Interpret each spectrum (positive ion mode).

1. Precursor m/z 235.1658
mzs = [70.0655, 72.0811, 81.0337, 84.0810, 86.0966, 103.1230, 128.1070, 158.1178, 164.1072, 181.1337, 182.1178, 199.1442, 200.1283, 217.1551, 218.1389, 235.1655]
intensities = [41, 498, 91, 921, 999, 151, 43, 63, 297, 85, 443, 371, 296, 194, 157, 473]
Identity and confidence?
Likely formula C10H22N2O4 ([M+H]+, ion C10H23N2O4+). Confidence 0.96. Elutes at 0.2 min.
Chance of each structure for C10H22N2O4 [M+H]+: 1-(5-aminopentylamino)-3,4,5-trihydroxypentan-2-one, NCCCCCNCC(=O)C(O)C(O)CO: 0.39; NCCCCCNCC1OC(O)C(O)C1O (in silico): 0.03; something else: 0.58

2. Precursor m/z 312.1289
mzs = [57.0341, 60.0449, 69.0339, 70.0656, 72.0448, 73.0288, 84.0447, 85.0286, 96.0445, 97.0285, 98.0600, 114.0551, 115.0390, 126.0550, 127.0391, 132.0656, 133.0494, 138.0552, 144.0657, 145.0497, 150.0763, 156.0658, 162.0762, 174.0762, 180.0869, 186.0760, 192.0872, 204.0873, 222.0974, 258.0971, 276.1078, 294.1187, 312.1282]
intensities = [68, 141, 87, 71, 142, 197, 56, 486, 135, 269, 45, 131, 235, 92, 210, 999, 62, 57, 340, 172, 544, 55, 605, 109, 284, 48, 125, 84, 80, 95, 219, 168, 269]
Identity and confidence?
Likely formula C11H21NO9 ([M+H]+, ion C11H22NO9+). Confidence 0.98. Elutes at 0.4 min.
Chance of each structure for C11H21NO9 [M+H]+: OCC1OC(O)C(NC2OCC(O)C(O)C2O)C(O)C1O (in silico): 0.06; OCC1OC(NC2OCC(O)C(O)C2O)C(O)C(O)C1O (in silico): 0.04; something else: 0.90

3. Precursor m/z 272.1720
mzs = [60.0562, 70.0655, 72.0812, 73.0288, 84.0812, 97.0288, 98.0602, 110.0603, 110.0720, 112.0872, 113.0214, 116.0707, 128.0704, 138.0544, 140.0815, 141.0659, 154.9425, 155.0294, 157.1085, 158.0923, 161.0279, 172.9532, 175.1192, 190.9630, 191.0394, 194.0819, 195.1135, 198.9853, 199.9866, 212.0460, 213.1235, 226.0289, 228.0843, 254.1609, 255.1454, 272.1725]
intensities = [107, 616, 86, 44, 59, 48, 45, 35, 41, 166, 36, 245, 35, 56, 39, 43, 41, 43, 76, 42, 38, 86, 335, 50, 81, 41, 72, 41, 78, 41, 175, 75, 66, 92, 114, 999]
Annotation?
C11H21N5O3, [M+H]+: Prolylarginine or an isomer (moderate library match). N=C(N)NCCCC(NC(=O)C1CCCN1)C(=O)O. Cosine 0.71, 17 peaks. Elutes at 0.3 min.

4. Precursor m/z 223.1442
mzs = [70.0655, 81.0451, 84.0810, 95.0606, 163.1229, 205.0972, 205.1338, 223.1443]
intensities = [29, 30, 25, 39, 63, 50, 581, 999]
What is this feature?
Composition C12H19N2O2+; not identified further. Confidence 0.98. Elutes at 0.4 min.

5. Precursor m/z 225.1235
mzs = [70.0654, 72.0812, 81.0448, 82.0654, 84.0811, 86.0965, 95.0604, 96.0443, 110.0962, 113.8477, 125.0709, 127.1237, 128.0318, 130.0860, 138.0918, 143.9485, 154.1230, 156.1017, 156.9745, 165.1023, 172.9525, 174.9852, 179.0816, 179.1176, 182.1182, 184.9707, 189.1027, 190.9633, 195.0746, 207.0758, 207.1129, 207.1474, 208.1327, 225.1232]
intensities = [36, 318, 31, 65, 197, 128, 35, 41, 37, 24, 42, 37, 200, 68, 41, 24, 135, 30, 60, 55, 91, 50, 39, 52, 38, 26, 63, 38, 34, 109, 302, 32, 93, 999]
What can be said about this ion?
Composition C11H17N2O3+; not identified further. Confidence 0.98. Elutes at 0.3 min.

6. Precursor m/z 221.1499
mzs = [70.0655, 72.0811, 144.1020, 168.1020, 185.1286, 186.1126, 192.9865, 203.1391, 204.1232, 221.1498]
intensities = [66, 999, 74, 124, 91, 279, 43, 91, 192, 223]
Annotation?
Likely formula C9H20N2O4 ([M+H]+, ion C9H21N2O4+). Confidence 0.99. Elutes at 0.2 min.
Chance of each structure for C9H20N2O4 [M+H]+: NCCCCNCC(=O)C(O)C(O)CO (in silico): 0.18; 2-(4-aminobutylamino)oxane-3,4,5-triol, NCCCCNC1OCC(O)C(O)C1O: 0.07; something else: 0.75

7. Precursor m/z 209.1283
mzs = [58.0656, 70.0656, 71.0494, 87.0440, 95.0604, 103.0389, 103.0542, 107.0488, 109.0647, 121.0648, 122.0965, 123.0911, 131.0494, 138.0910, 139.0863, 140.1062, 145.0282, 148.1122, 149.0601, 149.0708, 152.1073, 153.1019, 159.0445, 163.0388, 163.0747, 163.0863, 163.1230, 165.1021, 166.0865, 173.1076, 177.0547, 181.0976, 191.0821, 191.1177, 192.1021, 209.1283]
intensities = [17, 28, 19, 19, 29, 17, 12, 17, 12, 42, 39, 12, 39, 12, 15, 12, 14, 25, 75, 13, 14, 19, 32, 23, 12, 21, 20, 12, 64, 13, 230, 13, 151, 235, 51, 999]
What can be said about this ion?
Composition C11H17N2O2+; not identified further. Confidence 0.93. Elutes at 0.5 min.

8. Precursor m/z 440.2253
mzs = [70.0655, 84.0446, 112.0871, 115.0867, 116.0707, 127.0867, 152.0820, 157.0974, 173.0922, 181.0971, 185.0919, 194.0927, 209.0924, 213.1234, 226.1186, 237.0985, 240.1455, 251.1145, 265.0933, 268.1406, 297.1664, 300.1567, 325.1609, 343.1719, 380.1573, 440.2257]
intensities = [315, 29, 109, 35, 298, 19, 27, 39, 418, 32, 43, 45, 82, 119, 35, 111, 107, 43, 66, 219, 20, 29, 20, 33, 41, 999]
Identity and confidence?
Likely formula C18H29N7O6 ([M+H]+, ion C18H30N7O6+). Confidence 0.97. Elutes at 0.5 min.
Chance of each structure for C18H29N7O6 [M+H]+: N=C(N)NCCCC(NC(=O)C1CCC(=O)N1)C(=O)NCC(=O)N1CCCC1C(=O)O (in silico): 0.21; something else: 0.79

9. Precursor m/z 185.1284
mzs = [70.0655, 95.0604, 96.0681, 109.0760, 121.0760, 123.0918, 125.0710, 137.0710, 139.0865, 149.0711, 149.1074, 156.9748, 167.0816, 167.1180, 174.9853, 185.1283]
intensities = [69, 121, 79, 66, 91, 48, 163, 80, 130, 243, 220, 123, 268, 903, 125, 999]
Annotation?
Composition C9H17N2O2+; not identified further. Confidence 0.97. Elutes at 0.4 min.

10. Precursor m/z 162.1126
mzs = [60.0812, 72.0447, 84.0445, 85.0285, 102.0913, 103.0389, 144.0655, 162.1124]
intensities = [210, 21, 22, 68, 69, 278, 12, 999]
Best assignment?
Composition C7H16NO3+; not identified further. Confidence 1.00. Elutes at 0.3 min.

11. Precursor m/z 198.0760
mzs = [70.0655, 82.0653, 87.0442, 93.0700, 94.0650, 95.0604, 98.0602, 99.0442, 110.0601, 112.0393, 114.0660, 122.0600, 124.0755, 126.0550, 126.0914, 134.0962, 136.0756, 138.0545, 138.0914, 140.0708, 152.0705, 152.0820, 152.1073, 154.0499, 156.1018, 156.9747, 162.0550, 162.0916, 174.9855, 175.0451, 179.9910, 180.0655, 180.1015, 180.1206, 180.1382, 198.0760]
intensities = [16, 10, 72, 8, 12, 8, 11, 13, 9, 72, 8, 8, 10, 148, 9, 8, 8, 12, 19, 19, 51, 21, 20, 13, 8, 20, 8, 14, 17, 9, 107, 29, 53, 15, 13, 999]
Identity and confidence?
Composition C9H12NO4+; not identified further. Confidence 0.98. Elutes at 0.4 min.

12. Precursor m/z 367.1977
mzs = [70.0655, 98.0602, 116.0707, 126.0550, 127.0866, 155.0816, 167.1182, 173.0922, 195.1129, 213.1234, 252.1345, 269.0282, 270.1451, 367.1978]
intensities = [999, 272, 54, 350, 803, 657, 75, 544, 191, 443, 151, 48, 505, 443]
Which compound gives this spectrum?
Likely formula C17H26N4O5 ([M+H]+, ion C17H27N4O5+). Confidence 0.99. Elutes at 0.4 min.
Chance of each structure for C17H26N4O5 [M+H]+: O=C(O)CNC(=O)C1CCCN1C(=O)C1CCCN1C(=O)C1CCCN1 (in silico): 0.09; O=C(O)C1CCCN1C(=O)CNC(=O)C1CCCN1C(=O)C1CCCN1 (in silico): 0.07; something else: 0.84

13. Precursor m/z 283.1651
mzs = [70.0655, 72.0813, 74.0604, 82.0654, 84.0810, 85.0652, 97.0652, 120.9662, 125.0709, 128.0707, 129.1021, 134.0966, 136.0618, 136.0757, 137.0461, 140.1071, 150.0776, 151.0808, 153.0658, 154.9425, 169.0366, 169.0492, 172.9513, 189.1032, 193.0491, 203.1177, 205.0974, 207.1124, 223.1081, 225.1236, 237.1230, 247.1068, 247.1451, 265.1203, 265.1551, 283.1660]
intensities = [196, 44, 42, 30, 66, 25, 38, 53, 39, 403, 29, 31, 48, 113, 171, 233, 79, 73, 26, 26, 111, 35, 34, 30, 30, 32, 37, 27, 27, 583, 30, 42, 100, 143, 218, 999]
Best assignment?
Formula only (level 4): C14H22N2O4, [M+H]+. Elutes at 0.5 min.

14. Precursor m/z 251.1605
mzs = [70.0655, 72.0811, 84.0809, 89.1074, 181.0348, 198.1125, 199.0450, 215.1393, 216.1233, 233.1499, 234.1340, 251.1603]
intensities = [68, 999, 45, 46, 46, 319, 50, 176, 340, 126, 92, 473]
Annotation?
Likely formula C10H22N2O5 ([M+H]+, ion C10H23N2O5+). Confidence 1.00. Elutes at 0.2 min.
Chance of each structure for C10H22N2O5 [M+H]+: NCCCCNCC(=O)C(O)C(O)C(O)CO (in silico): 0.05; NCCCCNC1C(O)OC(CO)C(O)C1O (in silico): 0.04; NCCCCNCC1(O)OC(CO)C(O)C1O (in silico): 0.04; NCCCCNC(C=O)C(O)C(O)C(O)CO (in silico): 0.03; something else: 0.84

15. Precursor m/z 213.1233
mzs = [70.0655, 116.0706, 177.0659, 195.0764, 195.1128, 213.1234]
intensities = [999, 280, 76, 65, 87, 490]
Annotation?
Composition C10H17N2O3+; not identified further. Class: Carboxylic acids and derivatives. Confidence 1.00. Elutes at 0.4 min.

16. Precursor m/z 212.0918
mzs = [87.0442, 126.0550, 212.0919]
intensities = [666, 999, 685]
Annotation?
Likely formula C10H13NO4 ([M+H]+, ion C10H14NO4+). Confidence 0.91. Elutes at 0.4 min.
Chance of each structure for C10H13NO4 [M+H]+: 4-(3-hydroxy-2-methyl-4-oxo-1-pyridinyl)butanoic acid, Cc1c(O)c(=O)ccn1CCCC(=O)O: 0.12; 4-[5-hydroxy-2-(hydroxymethyl)pyridin-1-ium-1-yl]butanoate, O=C([O-])CCC[n+]1cc(O)ccc1CO: 0.04; something else: 0.84

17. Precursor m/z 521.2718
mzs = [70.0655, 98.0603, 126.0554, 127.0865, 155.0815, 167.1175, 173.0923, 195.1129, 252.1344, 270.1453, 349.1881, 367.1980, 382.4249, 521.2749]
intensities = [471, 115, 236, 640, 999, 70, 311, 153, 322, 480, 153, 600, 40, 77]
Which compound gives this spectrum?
Likely formula C24H36N6O7 ([M+H]+, ion C24H37N6O7+). Confidence 1.00. Elutes at 0.4 min.
Chance of each structure for C24H36N6O7 [M+H]+: NCC(=O)N1CCCC1C(=O)N1CCCC1C(=O)N1CCCC1C(=O)N1CCCC1C(=O)NCC(=O)O (in silico): 0.19; O=C(NCC(=O)N1CCCC1C(=O)N1CCCC1C(=O)NCC(=O)N1CCCC1C(=O)O)C1CCCN1: 0.11; something else: 0.70

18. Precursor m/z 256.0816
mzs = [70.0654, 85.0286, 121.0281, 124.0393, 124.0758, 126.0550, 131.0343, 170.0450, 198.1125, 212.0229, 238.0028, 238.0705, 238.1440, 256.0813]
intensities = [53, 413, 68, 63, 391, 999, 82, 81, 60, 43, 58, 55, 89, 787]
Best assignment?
Composition C11H14NO6+; not identified further. Confidence 1.00. Elutes at 0.4 min.
Chance of each structure for C11H13NO6 [M+H]+: 2-(3-hydroxy-2-methyl-4-oxo-1-pyridinyl)pentanedioic acid, Cc1c(O)c(=O)ccn1C(CCC(=O)O)C(=O)O: 0.12; something else: 0.88

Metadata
Source: Homo sapiens
MS platform: Q Exactive
Extract: methanol-water (4:1)
Time: day 24
Method: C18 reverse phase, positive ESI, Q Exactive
Material: saliva swab
Clinical group: Staphylococcus aureus device infection
Treatment: bacteriophage therapy with antibiotics
Dataset: Bacteriophage
Tags: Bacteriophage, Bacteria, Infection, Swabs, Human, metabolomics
